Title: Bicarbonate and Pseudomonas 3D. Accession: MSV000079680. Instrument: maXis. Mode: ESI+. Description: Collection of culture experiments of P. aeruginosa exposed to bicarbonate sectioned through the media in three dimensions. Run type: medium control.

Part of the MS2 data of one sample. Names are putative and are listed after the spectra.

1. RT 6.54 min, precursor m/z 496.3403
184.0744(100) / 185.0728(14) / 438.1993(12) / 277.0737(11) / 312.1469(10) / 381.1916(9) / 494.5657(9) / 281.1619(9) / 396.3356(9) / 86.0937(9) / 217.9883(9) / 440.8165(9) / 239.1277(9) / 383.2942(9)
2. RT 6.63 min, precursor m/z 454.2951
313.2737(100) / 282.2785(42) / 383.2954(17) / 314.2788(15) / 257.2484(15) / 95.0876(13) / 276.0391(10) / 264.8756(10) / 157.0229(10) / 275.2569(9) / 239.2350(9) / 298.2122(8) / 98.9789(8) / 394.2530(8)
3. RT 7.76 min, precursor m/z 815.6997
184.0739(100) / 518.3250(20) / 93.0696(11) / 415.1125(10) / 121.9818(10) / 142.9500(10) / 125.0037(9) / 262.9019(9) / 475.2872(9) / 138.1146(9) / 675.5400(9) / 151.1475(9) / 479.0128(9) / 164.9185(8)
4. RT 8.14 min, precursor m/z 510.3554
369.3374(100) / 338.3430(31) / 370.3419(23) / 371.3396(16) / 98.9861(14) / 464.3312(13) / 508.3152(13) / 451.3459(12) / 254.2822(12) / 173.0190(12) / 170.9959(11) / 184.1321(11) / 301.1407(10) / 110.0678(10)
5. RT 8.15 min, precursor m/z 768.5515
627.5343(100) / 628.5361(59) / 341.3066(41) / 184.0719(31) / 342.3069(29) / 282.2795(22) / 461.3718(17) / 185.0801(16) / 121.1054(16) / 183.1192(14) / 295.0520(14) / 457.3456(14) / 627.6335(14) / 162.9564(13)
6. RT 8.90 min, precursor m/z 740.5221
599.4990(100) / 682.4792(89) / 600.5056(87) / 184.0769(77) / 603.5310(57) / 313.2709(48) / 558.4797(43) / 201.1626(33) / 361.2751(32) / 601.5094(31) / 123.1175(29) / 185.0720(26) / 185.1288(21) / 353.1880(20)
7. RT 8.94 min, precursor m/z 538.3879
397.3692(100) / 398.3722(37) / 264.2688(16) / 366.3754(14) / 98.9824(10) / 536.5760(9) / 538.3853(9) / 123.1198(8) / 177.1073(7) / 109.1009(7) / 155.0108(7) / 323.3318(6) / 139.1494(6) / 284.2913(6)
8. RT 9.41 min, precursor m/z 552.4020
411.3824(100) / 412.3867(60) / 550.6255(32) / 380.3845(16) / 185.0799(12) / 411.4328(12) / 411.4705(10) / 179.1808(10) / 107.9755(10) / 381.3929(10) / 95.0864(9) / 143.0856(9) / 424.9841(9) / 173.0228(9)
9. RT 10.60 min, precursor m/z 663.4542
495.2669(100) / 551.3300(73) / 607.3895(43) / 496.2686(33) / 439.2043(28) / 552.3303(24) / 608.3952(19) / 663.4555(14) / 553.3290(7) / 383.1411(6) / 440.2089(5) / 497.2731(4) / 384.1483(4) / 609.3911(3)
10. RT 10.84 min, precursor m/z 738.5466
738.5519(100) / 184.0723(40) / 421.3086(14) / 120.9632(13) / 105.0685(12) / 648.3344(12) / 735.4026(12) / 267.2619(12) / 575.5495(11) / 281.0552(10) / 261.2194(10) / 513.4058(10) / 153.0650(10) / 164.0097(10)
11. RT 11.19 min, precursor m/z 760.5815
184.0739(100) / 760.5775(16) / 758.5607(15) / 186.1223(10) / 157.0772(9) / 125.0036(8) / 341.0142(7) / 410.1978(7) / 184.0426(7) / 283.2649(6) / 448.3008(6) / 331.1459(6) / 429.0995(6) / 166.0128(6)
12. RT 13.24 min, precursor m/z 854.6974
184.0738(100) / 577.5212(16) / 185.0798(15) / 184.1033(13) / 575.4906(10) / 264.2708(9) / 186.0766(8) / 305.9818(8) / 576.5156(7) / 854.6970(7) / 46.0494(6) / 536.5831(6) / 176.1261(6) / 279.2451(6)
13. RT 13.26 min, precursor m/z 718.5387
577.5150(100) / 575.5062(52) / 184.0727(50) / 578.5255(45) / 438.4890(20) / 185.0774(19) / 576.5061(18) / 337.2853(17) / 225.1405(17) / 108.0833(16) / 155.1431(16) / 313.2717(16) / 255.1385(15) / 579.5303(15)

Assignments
1 (496.3403): The ion is C24H51NO7P+.
2 (454.2951): LPE 16:0, C21H44NO7P, [M+H]+; lysophosphatidylethanolamine by its class-specific fragments.
3 (815.6997): sphingomyelin; SM 42:1;O2; C47H95N2O6P; [M+H]+.
4 (510.3554): Main product ions: 369.3374 C23H45O3+, 338.3430 C22H44NO+, 301.1407 C11H26O7P+, 254.2822 C17H36N+, 184.1321 C10H18NO2+. Fragments are those of a lysophosphatidylethanolamine. Mass fits LPE 20:0, C25H52NO7P, as [M+H]+.
5 (768.5515): The ion is C43H79NO8P+. Class: Glycerophospholipids.
6 (740.5221): The ion is C41H75NO8P+. Class: Glycerophospholipids. Estimated probability 0.98.
7 (538.3879): Lipid: LPE 22:0 (C27H56NO7P, [M+H]+).
8 (552.4020): lysophosphatidylethanolamine; LPE 23:0; C28H58NO7P; [M+H]+.
9 (663.4542): Neutral formula C42H63O4P ([M+H]+); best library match Tris(2,4-di-tert-butylphenyl)phosphate, SMILES CC(C)(C)c1ccc(OP(=O)(Oc2ccc(C(C)(C)C)cc2C(C)(C)C)Oc2ccc(C(C)(C)C)cc2C(C)(C)C)c(C(C)(C)C)c1.
10 (738.5466): [M+H]+ of PC O-34:5, C42H76NO7P (rule-based lipid annotation).
11 (760.5815): Assigned ions: 283.2649 C18H35O2+, 166.0128 C7H4NO4+. Level 3: PC 34:1 | C42H82NO8P | [M+H]+.
12 (854.6974): Level 3: PC O-42:3 | C50H96NO7P | [M+H]+.
13 (718.5387): The ion is C39H77NO8P+. Class: Glycerophospholipids.
